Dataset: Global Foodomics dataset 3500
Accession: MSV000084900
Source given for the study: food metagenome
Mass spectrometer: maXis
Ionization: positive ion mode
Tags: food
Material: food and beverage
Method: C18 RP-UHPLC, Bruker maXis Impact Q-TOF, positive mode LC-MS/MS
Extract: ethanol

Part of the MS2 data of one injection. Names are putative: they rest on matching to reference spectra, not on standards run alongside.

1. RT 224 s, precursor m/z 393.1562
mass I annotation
122.037 4
123.045 3
131.051 19 C9H7O+
133.066 2
137.061 100
138.064 8
145.067 3
147.045 4 C9H7O2+
147.082 3
149.024 3
151.040 3
153.057 5
161.059 2
163.077 18 C10H11O2+
164.081 2
167.035 10 C8H7O4+
171.081 3
175.078 3
177.056 3
177.092 4
179.071 7 C10H11O3+
187.077 4
193.053 2
197.046 4
203.110 2
205.087 2
207.103 5 C12H15O3+ (loss of C8H10O5)
375.144 3
Assignment: C20H25O8+; most likely C20H24O8 as [M+H]+. No structure assigned.

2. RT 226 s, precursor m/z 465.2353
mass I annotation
69.035 4
85.030 11 C4H5O2+
87.046 7
91.055 3
93.073 9
95.087 9
97.030 9
107.087 24 C8H11+
109.102 5 C8H13+
115.041 20 C5H7O3+
127.041 8
133.051 18 C5H9O4+
135.118 100 C10H15+
136.063 6
136.122 11
137.061 4
137.094 3
145.049 6
147.119 3
153.056 5 C8H9O3+
153.129 90 C10H17O+
154.133 7
163.064 4
171.140 17 C10H19O2+
172.136 3
249.154 3
462.205 7
463.213 3
Assignment: Composition C21H37O11+; not identified further.

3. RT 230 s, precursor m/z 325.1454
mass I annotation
107.051 100 C7H7O+
108.055 8
121.066 4 C8H9O+
127.039 4
129.072 5
131.051 13
133.067 10 C9H9O+ (loss of C11H12O3)
137.061 24
143.051 6 C10H7O+ (loss of C10H14O3)
145.065 9 C10H9O+ (loss of C10H12O3)
147.080 5
149.061 8 C9H9O2+ (loss of C11H12O2)
151.040 6 C8H7O3+ (loss of C12H14O)
157.067 18 C11H9O+ (loss of C9H12O3)
159.083 5
161.062 7 C10H9O2+ (loss of C10H12O2)
163.075 12
165.073 3
175.077 17 C11H11O2+ (loss of C9H10O2)
177.093 5 C11H13O2+ (loss of C9H8O2)
181.068 4
183.082 5 C13H11O+ (loss of C7H10O3)
187.076 5
189.092 5 C12H13O2+ (loss of C8H8O2)
219.103 4 C13H15O3+ (loss of C7H6O)
247.112 4
275.111 4
307.135 7 C20H19O3+ (loss of H2O)
Assignment: Composition C20H21O4+; not identified further.

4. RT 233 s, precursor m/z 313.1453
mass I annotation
103.056 10
117.071 6 C9H9+ (loss of C10H12O4)
123.046 100 C7H7O2+ (loss of C12H14O2)
124.048 5
131.050 41 C9H7O+ (loss of C10H14O3)
131.087 3
132.053 3
133.066 2
137.061 18
145.066 18 C10H9O+ (loss of C9H12O3)
146.069 3
149.061 81 C9H9O2+ (loss of C10H12O2)
150.065 6
157.067 2
157.104 3
159.082 5 C11H11O+ (loss of C8H10O3)
161.061 4 C10H9O2+ (loss of C9H12O2)
163.077 40 C10H11O2+ (loss of C9H10O2)
164.080 3
175.078 2
177.092 7 C11H13O2+ (loss of C8H8O2)
185.098 5 C13H13O+ (loss of C6H8O3)
189.092 3
203.109 12 C13H15O2+ (loss of C6H6O2)
204.112 2
313.144 3 C19H21O4+ precursor
Assignment: Composition C19H21O4+; not identified further.

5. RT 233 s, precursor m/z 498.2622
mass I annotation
117.035 3
145.030 24 C9H5O2+
146.165 3 C7H20N3+
149.061 3
177.056 100 C10H9O3+ feruloyl acylium
178.059 11
234.114 56 C13H16NO3+ from *CCCNC(=O)C=Cc1ccc(O)c(OC)c1
235.118 9
248.130 6
251.141 2
305.189 9 C17H25N2O3+ (loss of C10H11NO3)
322.214 37 C17H28N3O3+ (loss of C10H8O3)
323.218 8
498.262 35 C27H36N3O6+ precursor
Assignment: Level 2: Di-feruloyl-spermidine | C27H35N3O6 | [M+H]+ | COc1cc(C=CC(=O)NCCCCNCCCNC(=O)C=Cc2ccc(O)c(OC)c2)ccc1O No standard was run, so an isomer is possible. Belongs to Benzenoids > Phenols.

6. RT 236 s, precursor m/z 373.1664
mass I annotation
119.051 7
122.038 5
123.046 15 C7H7O2+
131.051 15 C9H7O+
133.066 4 C9H9O+
137.061 100
138.033 4
138.065 9
143.050 4
145.067 4
147.046 50 C9H7O2+
148.049 3
153.056 100 C8H9O3+
154.061 7
161.062 13 C10H9O2+
162.032 8
163.077 31 C10H11O2+
164.079 3
167.070 5
175.076 6 C11H11O2+ (loss of C10H14O4)
177.057 18 C10H9O3+ (loss of C11H16O3)
179.072 96 C10H11O3+ (loss of C11H14O3)
180.075 9
187.077 9 C12H11O2+ (loss of C9H14O4)
193.087 23 C11H13O3+ (loss of C10H12O3)
194.092 3
207.104 4 C12H15O3+ (loss of C9H10O3)
373.166 3 C21H25O6+ precursor
Assignment: Composition C21H25O6+; not identified further.

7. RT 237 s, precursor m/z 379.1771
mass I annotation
107.051 3
119.052 5
120.083 3
123.046 76 C7H7O2+
124.049 5
131.052 3
133.068 4
137.060 4
138.033 5
147.046 42 C9H7O2+
148.047 5
149.061 11 C9H9O2+
153.056 100 C8H9O3+
154.059 9
161.061 7 C10H9O2+
163.077 6 C10H11O2+
165.057 8
179.072 59 C10H11O3+
180.076 5
193.086 7 C11H13O3+ (loss of C9H14O4)
203.107 5
Assignment: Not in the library, but it fragments like [1-(3,4-dihydroxy-5-methoxyphenyl)-7-(3,4-dihydroxyphenyl)heptan-3-yl] acetate (COc1cc(CCC(CCCCc2ccc(O)c(O)c2)OC(C)=O)cc(O)c1O) offset by -26.0157 = -C2H2. Ion C20H27O7+, neutral C20H26O7. The formula is firmer than the structure.

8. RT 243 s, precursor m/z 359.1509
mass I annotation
115.056 5 C9H7+
119.051 2
121.067 4
123.046 12 C7H7O2+
131.051 5 C9H7O+
133.066 10 C9H9O+
137.061 5
143.050 14 C10H7O+
145.065 2
147.045 8 C9H7O2+
147.082 3
149.061 6 C9H9O2+
153.056 10 C8H9O3+
161.061 34 C10H9O2+ (loss of C10H14O4)
162.065 3
163.077 4 C10H11O2+ (loss of C10H12O4)
175.076 3
179.071 14 C10H11O3+ (loss of C10H12O3)
193.087 100 C11H13O3+ (loss of C9H10O3)
194.091 9
Assignment: Ion formula probably C20H23O6+.

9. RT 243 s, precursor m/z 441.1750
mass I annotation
107.087 3
120.082 7
136.078 3
137.060 4
153.055 3
179.073 2
185.043 3
193.122 10 C10H18NaO2+
194.127 3
203.054 5 C6H12NaO6+
227.054 5 C8H12NaO6+
245.064 16 C8H14NaO7+ (loss of C11H16O3)
271.041 6
287.045 3
289.055 90 C9H14NaO9+ (loss of C10H16O)
290.059 13
337.163 4
355.173 31 C16H28NaO7+ (loss of C3H2O3)
379.176 7 C18H28NaO7+ (loss of CH2O3)
395.172 4 C18H28NaO8+ (loss of CH2O2)
397.185 89 C18H30NaO8+ (loss of CO2)
398.191 17
399.196 4
423.162 10
424.167 2
439.156 3
439.226 3
441.176 100 C19H30NaO10+ precursor
Assignment: C19H30NaO10+; most likely C19H30O10 as [M+Na]+. No structure assigned.
Chance of each structure for C19H30O10 [M+Na]+: 0.17 CC(C)C1=CC(OC2OC(COC(=O)CC(=O)O)C(O)C(O)C2O)C(C)(O)CC1; 0.05 C=CC(C)(O)CCC=C(C)COC1OC(COC(=O)CC(=O)O)C(O)C(O)C1O (in silico); 0.78 other

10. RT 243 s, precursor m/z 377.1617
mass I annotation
103.054 2
107.051 3
119.051 14
120.084 2
123.046 100 C7H7O2+
124.048 4
131.052 3
133.066 8 C9H9O+
135.047 2
137.061 20
138.033 2
145.065 3
147.045 80 C9H7O2+
148.049 9
149.058 4
151.079 6
153.056 77 C8H9O3+
154.060 6
161.062 7 C10H9O2+
163.078 5
165.056 26 C9H9O3+
167.035 4
167.072 4
179.072 81 C10H11O3+ (loss of C10H14O4)
180.077 9
Assignment: C20H25O7+; most likely C20H24O7 as [M+H]+. No structure assigned. Likely class: Diarylheptanoids.
Chance of each structure for C20H24O7 [M+H]+: 0.16 COc1cc(CCC(O)CC(=O)CCc2ccc(O)c(O)c2)cc(O)c1O (in silico); 0.84 other

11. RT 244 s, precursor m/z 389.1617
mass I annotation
115.056 4
119.051 6 C8H7O+
133.066 9 C9H9O+
143.050 12 C10H7O+
147.045 13 C9H7O2+
147.083 2
151.077 5 C9H11O2+
153.056 55 C8H9O3+
154.060 5
161.061 32 C10H9O2+
162.065 4
175.077 3
179.072 43 C10H11O3+
180.075 4
193.087 100 C11H13O3+ (loss of C10H12O4)
194.091 11
Assignment: Composition C21H25O7+; not identified further. Likely class: Diarylheptanoids.

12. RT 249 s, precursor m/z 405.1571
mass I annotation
119.050 9 C8H7O+
133.030 50 C8H5O2+
133.066 6 C9H9O+
134.032 4
137.061 35
147.045 62 C9H7O2+
148.048 6
151.040 4
151.077 3
153.056 50 C8H9O3+
154.060 4
159.045 11 C10H7O2+
161.025 68 C9H5O3+
161.062 12 C10H9O2+
162.029 6
165.055 6
167.072 23 C9H11O3+
173.060 3
175.041 4 C10H7O3+
179.072 56 C10H11O3+
180.075 6
191.072 9 C11H11O3+
193.051 100 C10H9O4+
193.087 15 C11H13O3+
194.054 11
203.071 3
209.083 3
221.083 3
Assignment: C21H25O8+; most likely C21H24O8 as [M+H]+. No structure assigned.

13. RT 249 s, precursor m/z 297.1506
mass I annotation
91.055 5 C7H7+
103.057 13
105.072 6 C8H9+ (loss of C11H12O3)
107.051 92 C7H7O+ (loss of C12H14O2)
108.054 7
117.072 11
121.066 10 C8H9O+ (loss of C11H12O2)
123.046 86 C7H7O2+ (loss of C12H14O)
124.049 5
131.050 49 C9H7O+ (loss of C10H14O2)
131.087 5 C10H11+ (loss of C9H10O3)
132.055 5
133.066 51 C9H9O+ (loss of C10H12O2)
134.070 5
137.060 12
145.066 38 C10H9O+ (loss of C9H12O2)
146.071 6
147.082 25 C10H11O+ (loss of C9H10O2)
149.061 100 C9H9O2+ (loss of C10H12O)
150.066 6
159.082 12 C11H11O+ (loss of C8H10O2)
161.063 6
161.097 14 C11H13O+ (loss of C8H8O2)
163.077 44 C10H11O2+ (loss of C9H10O)
164.081 5
177.091 7 C11H13O2+ (loss of C8H8O)
187.115 16
203.109 10 C13H15O2+ (loss of C6H6O)
Assignment: Composition C19H21O3+; not identified further.

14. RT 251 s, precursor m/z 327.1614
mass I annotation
103.055 4
107.051 56
115.055 4
119.052 4
121.067 5
131.050 5 C9H7O+ (loss of C11H16O3)
133.066 22 C9H9O+ (loss of C11H14O3)
137.063 10
138.032 8
143.050 6 C10H7O+ (loss of C10H16O3)
145.066 12 C10H9O+ (loss of C10H14O3)
147.045 33 C9H7O2+ (loss of C11H16O2)
147.080 7
153.056 100 C8H9O3+ (loss of C12H14O)
154.060 8
157.067 5
159.082 4
161.061 19 C10H9O2+ (loss of C10H14O2)
161.099 4
175.077 6 C11H11O2+ (loss of C9H12O2)
179.072 72 C10H11O3+ (loss of C10H12O)
180.076 8
187.114 11 C13H15O+ (loss of C7H8O3)
193.088 31 C11H13O3+ (loss of C9H10O)
194.092 4
201.092 3
207.105 4
327.160 4 C20H23O4+ precursor
Assignment: Composition C20H23O4+; not identified further.

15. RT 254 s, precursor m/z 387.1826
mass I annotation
105.071 7 C8H9+
107.053 5
123.046 6
131.050 7 C9H7O+
133.066 11 C9H9O+
137.061 29
143.051 6 C10H7O+
147.045 33 C9H7O2+
151.042 5
153.056 100 C8H9O3+
154.059 6
155.087 5 C12H11+
157.066 5 C11H9O+
161.061 25 C10H9O2+
163.080 6
167.036 5 C8H7O4+
167.072 85 C9H11O3+
168.075 12
175.078 9 C11H11O2+
178.064 5
179.072 87 C10H11O3+
180.075 9
191.072 5 C11H11O3+ (loss of C11H16O3)
193.088 88 C11H13O3+ (loss of C11H14O3)
194.092 9
207.103 16 C12H15O3+ (loss of C10H12O3)
233.122 6
387.184 9 C22H27O6+ precursor
Assignment: Composition C22H27O6+; not identified further.

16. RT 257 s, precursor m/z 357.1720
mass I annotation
103.057 6
119.052 6
131.051 26 C9H7O+
133.066 7 C9H9O+
137.061 81
138.032 5
138.064 7
145.066 10 C10H9O+
147.046 39 C9H7O2+
148.049 5
151.040 7 C8H7O3+
151.078 5
153.056 87 C8H9O3+
154.059 6
157.066 6 C11H9O+
161.061 18 C10H9O2+ (loss of C11H16O3)
163.077 51 C10H11O2+ (loss of C11H14O3)
167.072 5 C9H11O3+ (loss of C12H14O2)
175.078 7 C11H11O2+ (loss of C10H14O3)
176.085 5
177.092 14 C11H13O2+ (loss of C10H12O3)
179.072 100 C10H11O3+ (loss of C11H14O2)
180.076 8
185.098 7 C13H13O+ (loss of C8H12O4)
193.088 32 C11H13O3+ (loss of C10H12O2)
203.108 6 C13H15O2+ (loss of C8H10O3)
217.125 13 C14H17O2+ (loss of C7H8O3)
357.171 6 C21H25O5+ precursor
Assignment: Composition C21H25O5+; not identified further.

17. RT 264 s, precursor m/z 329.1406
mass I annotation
105.072 6
107.051 14 C7H7O+
115.056 2
117.034 8 C8H5O+
123.047 3
131.049 5 C9H7O+ (loss of C10H14O4)
133.067 42 C9H9O+ (loss of C10H12O4)
134.069 7
135.046 20
136.049 4
137.062 7
143.049 4
145.030 21 C9H5O2+ (loss of C10H16O3)
145.065 4
147.047 7
161.062 7
163.041 100 C9H7O3+ (loss of C10H14O2)
163.078 3
163.114 2
164.044 7
179.071 3
191.109 2
Assignment: C19H21O5+; most likely C19H20O5 as [M+H]+. No structure assigned. Likely class: Diarylheptanoids.
Chance of each structure for C19H20O5 [M+H]+: 0.49 O=C(C=Cc1ccc(O)c(O)c1)CC(O)CCc1ccc(O)cc1; 0.51 other

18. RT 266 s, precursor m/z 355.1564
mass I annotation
107.051 4
131.050 22 C9H7O+
133.067 4
137.061 55
138.033 6
138.065 4
147.046 40 C9H7O2+
153.057 100 C8H9O3+
154.060 7
155.086 17 C12H11+
161.063 4
163.077 17 C10H11O2+ (loss of C11H12O3)
175.078 7 C11H11O2+ (loss of C10H12O3)
177.057 4
179.072 40 C10H11O3+ (loss of C11H12O2)
183.081 19 C13H11O+ (loss of C8H12O4)
184.089 4
187.078 12 C12H11O2+ (loss of C9H12O3)
189.089 4
193.087 5 C11H13O3+ (loss of C10H10O2)
200.085 6
201.091 4 C13H13O2+ (loss of C8H10O3)
215.109 40 C14H15O2+ (loss of C7H8O3)
216.112 5
217.088 4
231.100 4
281.083 3
355.156 6 C21H23O5+ precursor
Assignment: Composition C21H23O5+; not identified further.

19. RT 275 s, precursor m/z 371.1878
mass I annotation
107.052 6
115.056 6 C9H7+
131.051 27 C9H7O+
133.067 17 C9H9O+
137.061 98
138.064 7
145.066 9 C10H9O+
147.046 14
147.082 8 C10H11O+
151.077 5 C9H11O2+
153.056 39 C8H9O3+
157.067 7 C11H9O+
161.062 24 C10H9O2+
163.077 49 C10H11O2+
164.081 5
167.072 91 C9H11O3+
168.076 8
175.078 16 C11H11O2+ (loss of C11H16O3)
177.093 14 C11H13O2+ (loss of C11H14O3)
179.073 40 C10H11O3+ (loss of C12H16O2)
185.098 8 C13H13O+ (loss of C9H14O4)
189.092 7 C12H13O2+ (loss of C10H14O3)
193.087 100 C11H13O3+ (loss of C11H14O2)
194.091 11
203.108 7 C13H15O2+ (loss of C9H12O3)
207.103 32 C12H15O3+ (loss of C10H12O2)
217.124 18 C14H17O2+ (loss of C8H10O3)
371.189 7 C22H27O5+ precursor
Assignment: Composition C22H27O5+; not identified further. May be an in-source fragment.

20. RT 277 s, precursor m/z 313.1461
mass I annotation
91.056 3
103.056 14
107.051 4
117.071 6 C9H9+ (loss of C10H12O4)
123.046 100 C7H7O2+ (loss of C12H14O2)
124.048 6
131.051 36 C9H7O+ (loss of C10H14O3)
131.087 4 C10H11+ (loss of C9H10O4)
132.054 3
133.066 2
137.061 10
145.067 17 C10H9O+ (loss of C9H12O3)
147.083 3
149.061 85 C9H9O2+ (loss of C10H12O2)
150.064 7
157.068 3
157.103 4
159.083 3
161.060 5 C10H9O2+ (loss of C9H12O2)
163.077 32 C10H11O2+ (loss of C9H10O2)
164.080 2
175.077 4
177.093 7 C11H13O2+ (loss of C8H8O2)
185.098 4 C13H13O+ (loss of C6H8O3)
203.109 12 C13H15O2+ (loss of C6H6O2)
313.147 3 C19H21O4+ precursor
Assignment: Composition C19H21O4+; not identified further.

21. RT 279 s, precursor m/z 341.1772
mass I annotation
103.056 7 C8H7+
107.051 4
117.071 4 C9H9+
122.038 5
131.051 31 C9H7O+
132.054 2
137.061 100
138.065 8
145.066 14 C10H9O+ (loss of C11H16O3)
151.077 7 C9H11O2+ (loss of C12H14O2)
157.066 4 C11H9O+ (loss of C10H16O3)
157.102 4
159.084 3
163.077 67 C10H11O2+ (loss of C11H14O2)
164.080 5
171.083 2
175.078 5 C11H11O2+ (loss of C10H14O2)
176.084 3
177.093 20 C11H13O2+ (loss of C10H12O2)
178.097 2
185.098 7 C13H13O+ (loss of C8H12O3)
189.091 3
191.108 5 C12H15O2+ (loss of C9H10O2)
203.109 3
217.125 15 C14H17O2+ (loss of C7H8O2)
341.177 4 C21H25O4+ precursor
Assignment: Composition C21H25O4+; not identified further.

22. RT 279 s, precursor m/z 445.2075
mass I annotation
127.042 1
137.062 1
157.020 1
158.997 1
185.045 2 C8H9O5+
201.010 1
219.020 1
219.149 1
243.019 1
261.032 1
285.095 1
287.075 2 C10H16NaO8+ (loss of C9H18O2)
301.166 5
302.170 1
303.041 1
317.129 2
329.088 2 C12H18NaO9+ (loss of C7H16O)
335.139 4
343.171 1
347.098 3 C12H20NaO10+ (loss of C7H14)
377.150 1
383.208 18 C18H32NaO7+ (loss of CH2O3)
384.210 3
385.187 7 C17H30NaO8+ (loss of C2H4O2)
386.190 1
401.161 1
427.195 3 C19H32NaO9+ (loss of H2O)
445.207 100 C19H34NaO10+ precursor
Assignment: C19H34NaO10+; most likely C19H34O10 as [M+Na]+. No structure assigned.
